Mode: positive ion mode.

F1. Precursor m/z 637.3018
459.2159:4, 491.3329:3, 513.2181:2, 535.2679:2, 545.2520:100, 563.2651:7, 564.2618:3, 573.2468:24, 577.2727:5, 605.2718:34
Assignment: C37H41N4O6+; most likely C37H40N4O6 as [M+H]+. No structure assigned. Likely class: Tetrapyrroles and derivatives. Confidence 0.97. Eluted at 669 s.
Peak formulas, by exact mass: 545.2520: C34H33N4O3+ | 573.2468: C35H33N4O4+ | 605.2718: C36H37N4O5+
Structure candidates for C37H40N4O6 [M+H]+, most likely first: 0.26 C=Cc1c(C)c2cc3nc(c(CC(=O)OC)c4nc(cc5[nH]c(cc1[nH]2)c(C)c5CC)C(C)=C4C(=O)OC)C(=CCC(=O)OC)C3C | 0.03 C=Cc1c(C)c2cc3nc(c(CCC(=O)OC)c4nc(cc5[nH]c(cc1[nH]2)c(C)c5CC)C(C)=C4C(=O)OC)C(CCC(=O)O)=C3C | 0.71 not listed

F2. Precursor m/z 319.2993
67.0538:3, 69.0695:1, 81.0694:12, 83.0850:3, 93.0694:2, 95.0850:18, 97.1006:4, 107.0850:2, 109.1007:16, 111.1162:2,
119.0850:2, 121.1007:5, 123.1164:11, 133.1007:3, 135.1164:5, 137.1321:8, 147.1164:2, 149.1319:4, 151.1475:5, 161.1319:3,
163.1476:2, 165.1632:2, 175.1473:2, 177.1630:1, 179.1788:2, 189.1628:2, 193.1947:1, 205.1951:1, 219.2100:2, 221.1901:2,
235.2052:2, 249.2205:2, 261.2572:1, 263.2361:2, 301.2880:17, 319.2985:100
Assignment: The ion is C22H39O+. Likely class: Fatty Acyls. Confidence 1.00. Eluted at 686 s.
Peak formulas, by exact mass: 67.0538: C5H7+ | 69.0695: C5H9+ | 81.0694: C6H9+ | 83.0850: C6H11+ | 93.0694: C7H9+ | 95.0850: C7H11+ | 97.1006: C7H13+ | 107.0850: C8H11+ | 109.1007: C8H13+ | 111.1162: C8H15+ | 119.0850: C9H11+ | 121.1007: C9H13+ | 123.1164: C9H15+ | 133.1007: C10H13+ | 135.1164: C10H15+ | 137.1321: C10H17+ | 147.1164: C11H15+ | 149.1319: C11H17+ | 151.1475: C11H19+ | 161.1319: C12H17+ | 163.1476: C12H19+ | 165.1632: C12H21+ | 175.1473: C13H19+ | 177.1630: C13H21+ | 179.1788: C13H23+ | 189.1628: C14H21+ | 193.1947: C14H25+ | 205.1951: C15H25+ | 219.2100: C16H27+ | 235.2052: C16H27O+ | 249.2205: C17H29O+ | 261.2572: C19H33+ | 263.2361: C18H31O+ | 301.2880: C22H37+ | 319.2985: precursor

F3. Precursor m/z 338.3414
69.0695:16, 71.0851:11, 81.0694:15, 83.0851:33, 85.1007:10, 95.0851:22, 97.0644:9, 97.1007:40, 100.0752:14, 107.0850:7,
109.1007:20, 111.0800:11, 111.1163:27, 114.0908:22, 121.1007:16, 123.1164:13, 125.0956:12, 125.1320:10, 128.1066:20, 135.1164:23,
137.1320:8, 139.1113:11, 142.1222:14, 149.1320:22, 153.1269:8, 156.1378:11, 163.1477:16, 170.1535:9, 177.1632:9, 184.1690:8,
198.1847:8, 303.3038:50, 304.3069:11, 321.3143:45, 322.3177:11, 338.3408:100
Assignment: [M+H]+ of FA 22:1 amide, C22H43NO; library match, given at the level the spectrum supports. Double-bond position and branching are not determined. Compound class: fatty acid amide. Eluted at 691 s.
Peak formulas, by exact mass: 81.0694: C6H9+ | 83.0851: C6H11+ | 85.1007: C6H13+ | 95.0851: C7H11+ | 97.0644: C6H9O+ | 97.1007: C7H13+ | 100.0752: C5H10NO+ | 107.0850: C8H11+ | 109.1007: C8H13+ | 111.0800: C7H11O+ | 111.1163: C8H15+ | 114.0908: C6H12NO+ | 121.1007: C9H13+ | 123.1164: C9H15+ | 125.0956: C8H13O+ | 125.1320: C9H17+ | 128.1066: C7H14NO+ | 135.1164: C10H15+ | 137.1320: C10H17+ | 139.1113: C9H15O+ | 142.1222: C8H16NO+ | 149.1320: C11H17+ | 153.1269: C10H17O+ | 156.1378: C9H18NO+ | 163.1477: C12H19+ | 170.1535: C10H20NO+ | 177.1632: C13H21+ | 184.1690: C11H22NO+ | 198.1847: C12H24NO+ | 303.3038: C22H39+ | 321.3143: C22H41O+ | 338.3408: precursor

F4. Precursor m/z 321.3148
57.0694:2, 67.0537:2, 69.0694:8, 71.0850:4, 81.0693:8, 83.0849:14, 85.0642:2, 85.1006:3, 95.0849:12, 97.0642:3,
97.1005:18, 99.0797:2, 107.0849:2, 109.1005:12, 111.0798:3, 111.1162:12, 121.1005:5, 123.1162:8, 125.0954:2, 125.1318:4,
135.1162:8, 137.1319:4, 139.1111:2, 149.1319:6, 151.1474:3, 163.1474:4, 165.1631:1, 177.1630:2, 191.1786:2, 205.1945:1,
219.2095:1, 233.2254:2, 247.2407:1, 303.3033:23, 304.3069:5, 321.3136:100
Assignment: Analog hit: FA 18:1 | [M+H-H2O]+ | delta +56.0626 | +C4H8. Ion formula C22H41O+. Probably C4H8 more (longer chain); the site is not known. Possibly an in-source product of F3. Eluted at 691 s.
Peak formulas, by exact mass: 57.0694: C4H9+ | 67.0537: C5H7+ | 69.0694: C5H9+ | 71.0850: C5H11+ | 81.0693: C6H9+ | 83.0849: C6H11+ | 85.0642: C5H9O+ | 85.1006: C6H13+ | 95.0849: C7H11+ | 97.0642: C6H9O+ | 97.1005: C7H13+ | 99.0797: C6H11O+ | 107.0849: C8H11+ | 109.1005: C8H13+ | 111.0798: C7H11O+ | 111.1162: C8H15+ | 121.1005: C9H13+ | 123.1162: C9H15+ | 125.0954: C8H13O+ | 125.1318: C9H17+ | 135.1162: C10H15+ | 137.1319: C10H17+ | 139.1111: C9H15O+ | 149.1319: C11H17+ | 151.1474: C11H19+ | 163.1474: C12H19+ | 165.1631: C12H21+ | 177.1630: C13H21+ | 191.1786: C14H23+ | 205.1945: C15H25+ | 219.2095: C16H27+ | 233.2254: C17H29+ | 247.2407: C18H31+ | 303.3033: C22H39+ | 321.3136: precursor

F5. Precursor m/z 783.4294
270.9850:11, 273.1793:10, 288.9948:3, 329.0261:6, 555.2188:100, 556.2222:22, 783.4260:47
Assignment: Unknown. Eluted at 725 s.

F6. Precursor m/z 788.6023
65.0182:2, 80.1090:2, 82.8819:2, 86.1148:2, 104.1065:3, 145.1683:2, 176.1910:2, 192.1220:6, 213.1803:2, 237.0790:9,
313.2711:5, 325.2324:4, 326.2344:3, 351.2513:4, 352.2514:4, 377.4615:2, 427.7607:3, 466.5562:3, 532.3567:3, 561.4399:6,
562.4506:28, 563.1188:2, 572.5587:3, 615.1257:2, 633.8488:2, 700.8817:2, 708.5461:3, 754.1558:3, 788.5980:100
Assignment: Not annotated. Eluted at 753 s.

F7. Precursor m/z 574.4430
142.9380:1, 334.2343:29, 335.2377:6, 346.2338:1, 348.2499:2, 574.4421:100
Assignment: C33H61NNaO5+; most likely C33H61NO5 as [M+Na]+. No structure assigned. Likely class: Carboxylic acids and derivatives. Confidence 0.99. Eluted at 754 s.
Peak formulas, by exact mass: 334.2343: C18H33NNaO3+ | 348.2499: C19H35NNaO3+ | 574.4421: precursor
Structure candidates for C33H61NO5 [M+Na]+, most likely first: 0.24 CC(C)CCCCCCCC=CCCC(=O)OC(CCCCCCCCCCC(C)C)CC(=O)NCC(=O)O | 0.13 2-[8-[(Z)-pentadec-9-enoyl]oxyhexadecanoylamino]acetic acid, CCCCCC=CCCCCCCCC(=O)OC(CCCCCCCC)CCCCCCC(=O)NCC(=O)O | 0.63 not listed

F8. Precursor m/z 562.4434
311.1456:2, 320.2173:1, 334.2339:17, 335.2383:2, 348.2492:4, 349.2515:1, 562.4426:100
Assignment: C32H61NNaO5+; most likely C32H61NO5 as [M+Na]+. No structure assigned. Likely class: Carboxylic acids and derivatives. Confidence 0.99. Eluted at 763 s.
Peak formulas, by exact mass: 320.2173: C17H31NNaO3+ | 334.2339: C18H33NNaO3+ | 348.2492: C19H35NNaO3+ | 562.4426: precursor
Structure candidates for C32H61NO5 [M+Na]+, most likely first: 0.14 2-(8-tetradecanoyloxyhexadecanoylamino)acetic acid, CCCCCCCCCCCCCC(=O)OC(CCCCCCCC)CCCCCCC(=O)NCC(=O)O | 0.07 CC(C)CCCCCCCCCCC(=O)OC(CCCCCCCCCCC(C)C)CC(=O)NCC(=O)O | 0.06 CCCCCCCCCCCCCC(=O)OC(CCCCCCCCCCCCC)CC(=O)NCC(=O)O (in silico) | 0.73 not listed

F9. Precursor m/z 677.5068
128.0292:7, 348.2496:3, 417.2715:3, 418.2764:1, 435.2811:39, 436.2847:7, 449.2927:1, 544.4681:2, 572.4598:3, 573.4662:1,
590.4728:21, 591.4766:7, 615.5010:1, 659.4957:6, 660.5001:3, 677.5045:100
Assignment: C37H70N2NaO7+; most likely C37H70N2O7 as [M+Na]+. No structure assigned. Likely class: Carboxylic acids and derivatives. Confidence 0.99. Eluted at 765 s.
Peak formulas, by exact mass: 348.2496: C19H35NNaO3+ | 417.2715: C22H38N2NaO4+ | 435.2811: C22H40N2NaO5+ | 590.4728: C34H65NNaO5+ | 659.4957: C37H68N2NaO6+ | 677.5045: precursor
Structure candidates for C37H70N2O7 [M+Na]+, most likely first: 0.48 CC(C)CCCCCCCCCCCC(=O)OC(CCCCCCCCCCCC(C)C)CC(=O)NCC(=O)NC(CO)C(=O)O | 0.07 NAGlySer 15:0/17:0, CCCCCCCCCCCCCCC(=O)OC(CCCCCCCC)CCCCCCCC(=O)NCC(=O)NC(CO)C(=O)O | 0.05 CCCC(C)CCCCCCCCCC(CC(=O)NCC(=O)NC(CO)C(=O)O)OC(=O)CCCCCCCCCCCC(C)C | 0.40 not listed

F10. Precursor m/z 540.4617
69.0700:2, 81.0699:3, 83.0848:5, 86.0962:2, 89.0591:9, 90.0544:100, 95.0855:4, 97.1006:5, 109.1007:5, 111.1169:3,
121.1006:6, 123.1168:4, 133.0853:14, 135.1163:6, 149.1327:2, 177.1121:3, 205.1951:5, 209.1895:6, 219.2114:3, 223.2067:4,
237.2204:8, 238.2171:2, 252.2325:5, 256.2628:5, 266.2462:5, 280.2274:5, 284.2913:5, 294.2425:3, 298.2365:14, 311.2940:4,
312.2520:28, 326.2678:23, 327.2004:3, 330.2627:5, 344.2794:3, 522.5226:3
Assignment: C32H62NO5+; most likely C32H61NO5 as [M+H]+. No structure assigned. Likely class: Carboxylic acids and derivatives. Confidence 0.97. Eluted at 771 s.
Peak formulas, by exact mass: 83.0848: C6H11+ | 90.0544: C3H8NO2+ | 97.1006: C7H13+ | 109.1007: C8H13+ | 121.1006: C9H13+ | 123.1168: C9H15+ | 135.1163: C10H15+ | 205.1951: C15H25+ | 209.1895: C14H25O+ | 237.2204: C16H29O+ | 256.2628: C16H34NO+ | 266.2462: C17H32NO+ | 298.2365: C17H32NO3+ | 312.2520: C18H34NO3+ | 326.2678: C19H36NO3+ | 330.2627: C18H36NO4+

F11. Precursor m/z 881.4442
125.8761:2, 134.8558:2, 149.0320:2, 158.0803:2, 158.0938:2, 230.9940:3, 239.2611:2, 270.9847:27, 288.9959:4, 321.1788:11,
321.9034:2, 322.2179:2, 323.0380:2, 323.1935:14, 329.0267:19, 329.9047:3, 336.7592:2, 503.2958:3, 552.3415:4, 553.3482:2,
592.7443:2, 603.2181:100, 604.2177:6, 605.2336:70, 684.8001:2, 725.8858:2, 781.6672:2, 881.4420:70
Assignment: No annotation. Eluted at 780 s.

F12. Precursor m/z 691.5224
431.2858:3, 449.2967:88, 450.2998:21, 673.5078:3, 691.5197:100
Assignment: C38H72N2NaO7+; most likely C38H72N2O7 as [M+Na]+. No structure assigned. Confidence 0.92. Eluted at 796 s.
Peak formulas, by exact mass: 449.2967: C23H42N2NaO5+ | 691.5197: precursor
Structure candidates for C38H72N2O7 [M+Na]+, most likely first: 0.10 CC(C)CCCCCCCCCCCC(=O)OC(CCCCCCCCCCCC(C)C)CC(=O)NCCC(=O)NC(CO)C(=O)O | 0.10 COC(=O)C(CO)NC(=O)CNC(=O)CC(CCCCCCCCCCCC(C)C)OC(=O)CCCCCCCCCCCC(C)C (in silico) | 0.04 CC(C)CCCCCCCCCCCC(=O)OC(CCCCCCCCCCCC(C)C)CC(=O)NCC(=O)NC(C(=O)O)C(C)O | 0.03 CC(C)CCCCCCCCCCCCC(CC(=O)NCC(=O)NC(CO)C(=O)O)OC(=O)CCCCCCCCCCCC(C)C (in silico) | 0.73 not listed

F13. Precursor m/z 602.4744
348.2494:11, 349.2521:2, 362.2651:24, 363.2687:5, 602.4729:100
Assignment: C35H65NNaO5+; most likely C35H65NO5 as [M+Na]+. No structure assigned. Likely class: Carboxylic acids and derivatives. Confidence 0.98. Eluted at 810 s.
Peak formulas, by exact mass: 348.2494: C19H35NNaO3+ | 362.2651: C20H37NNaO3+ | 602.4729: precursor
Structure candidates for C35H65NO5 [M+Na]+, most likely first: 0.13 COC(=O)CNC(=O)CC(CCCCCCCCCCCC(C)C)OC(=O)CCC=CCCCCCCCC(C)C | 0.12 2-[9-[(Z)-pentadec-9-enoyl]oxyoctadecanoylamino]acetic acid, CCCCCC=CCCCCCCCC(=O)OC(CCCCCCCCC)CCCCCCCC(=O)NCC(=O)O | 0.07 CC(C)CCCCCCCC=CCCC(=O)OC(CCCCCCCCCCCCC(C)C)CC(=O)NCC(=O)O (in silico) | 0.68 not listed

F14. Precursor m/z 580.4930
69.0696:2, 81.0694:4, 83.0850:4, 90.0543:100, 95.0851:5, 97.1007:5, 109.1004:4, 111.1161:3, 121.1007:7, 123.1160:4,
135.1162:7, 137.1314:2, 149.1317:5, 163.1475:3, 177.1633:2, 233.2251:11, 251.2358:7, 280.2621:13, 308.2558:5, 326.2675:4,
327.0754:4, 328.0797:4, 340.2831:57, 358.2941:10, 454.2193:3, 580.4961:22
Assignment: C35H66NO5+; most likely C35H65NO5 as [M+H]+. No structure assigned. Likely class: Carboxylic acids and derivatives. Confidence 0.98. Eluted at 813 s.
Peak formulas, by exact mass: 81.0694: C6H9+ | 83.0850: C6H11+ | 90.0543: C3H8NO2+ | 95.0851: C7H11+ | 97.1007: C7H13+ | 109.1004: C8H13+ | 121.1007: C9H13+ | 135.1162: C10H15+ | 149.1317: C11H17+ | 233.2251: C17H29+ | 251.2358: C17H31O+ | 280.2621: C18H34NO+ | 326.2675: C19H36NO3+ | 340.2831: C20H38NO3+ | 358.2941: C20H40NO4+ | 580.4961: precursor
Structure candidates for C35H65NO5 [M+H]+, most likely first: 0.46 COC(=O)CNC(=O)CC(CCCCCCCCCCCC(C)C)OC(=O)CCC=CCCCCCCCC(C)C | 0.54 not listed

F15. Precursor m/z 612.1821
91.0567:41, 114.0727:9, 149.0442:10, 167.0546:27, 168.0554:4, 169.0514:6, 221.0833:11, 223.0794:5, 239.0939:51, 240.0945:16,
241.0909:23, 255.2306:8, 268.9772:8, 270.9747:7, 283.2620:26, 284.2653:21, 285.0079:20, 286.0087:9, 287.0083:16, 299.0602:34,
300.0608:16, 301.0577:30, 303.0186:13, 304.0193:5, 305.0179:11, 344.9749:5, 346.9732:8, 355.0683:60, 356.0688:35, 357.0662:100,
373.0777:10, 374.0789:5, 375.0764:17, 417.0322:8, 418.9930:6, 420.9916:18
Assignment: No annotation. Eluted at 823 s.

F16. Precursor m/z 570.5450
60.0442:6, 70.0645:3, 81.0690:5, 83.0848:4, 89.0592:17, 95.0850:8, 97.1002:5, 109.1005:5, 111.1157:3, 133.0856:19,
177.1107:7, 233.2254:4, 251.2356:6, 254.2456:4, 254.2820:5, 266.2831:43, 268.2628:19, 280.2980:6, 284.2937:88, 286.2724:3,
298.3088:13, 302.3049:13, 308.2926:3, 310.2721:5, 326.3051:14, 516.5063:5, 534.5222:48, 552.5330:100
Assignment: C35H72NO4+; most likely C35H71NO4 as [M+H]+. No structure assigned. Confidence 0.98. Eluted at 830 s.
Peak formulas, by exact mass: 60.0442: C2H6NO+ | 81.0690: C6H9+ | 83.0848: C6H11+ | 95.0850: C7H11+ | 97.1002: C7H13+ | 109.1005: C8H13+ | 251.2356: C17H31O+ | 266.2831: C18H36N+ | 268.2628: C17H34NO+ | 280.2980: C19H38N+ | 284.2937: C18H38NO+ | 298.3088: C19H40NO+ | 302.3049: C18H40NO2+ | 310.2721: C19H36NO2+ | 326.3051: C20H40NO2+ | 534.5222: C35H68NO2+ | 552.5330: C35H70NO3+

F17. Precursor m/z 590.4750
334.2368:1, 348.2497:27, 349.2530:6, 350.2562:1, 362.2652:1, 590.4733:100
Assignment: C34H65NNaO5+; most likely C34H65NO5 as [M+Na]+. No structure assigned. Likely class: Carboxylic acids and derivatives. Confidence 0.99. Eluted at 835 s.
Peak formulas, by exact mass: 348.2497: C19H35NNaO3+ | 590.4733: precursor
Structure candidates for C34H65NO5 [M+Na]+, most likely first: 0.30 CC(C)CCCCCCCCCCCC(=O)OC(CCCCCCCCCCCC(C)C)CC(=O)NCC(=O)O | 0.19 NAGly 15:0/17:0, CCCCCCCCCCCCCCC(=O)OC(CCCCCCCC)CCCCCCCC(=O)NCC(=O)O | 0.06 CCCCCCCCCCCCCCC(CC(=O)NCC(=O)O)OC(=O)CCCCCCCCCCCC(C)C | 0.45 not listed

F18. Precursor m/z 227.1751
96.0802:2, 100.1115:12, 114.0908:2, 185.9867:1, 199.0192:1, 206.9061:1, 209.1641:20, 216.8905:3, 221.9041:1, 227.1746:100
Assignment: The ion is C12H23N2O2+. Confidence 1.00. Eluted at 847 s.
Peak formulas, by exact mass: 96.0802: C6H10N+ | 100.1115: C6H14N+ | 114.0908: C6H12NO+ | 209.1641: C12H21N2O+ | 227.1746: precursor

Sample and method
Source given for the study: environmental samples
Instrument: LTQ Orbitrap Elite
Study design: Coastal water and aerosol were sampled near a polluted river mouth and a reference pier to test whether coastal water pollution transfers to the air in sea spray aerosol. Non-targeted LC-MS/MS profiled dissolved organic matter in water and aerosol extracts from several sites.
Setting: pier ocean water
Method: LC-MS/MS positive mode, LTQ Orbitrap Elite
Site: Imperial Beach
Extract: PPL solid-phase extraction
Latitude and longitude as deposited: 32.58 N, 117.14 W
Material: seawater or river water
Study: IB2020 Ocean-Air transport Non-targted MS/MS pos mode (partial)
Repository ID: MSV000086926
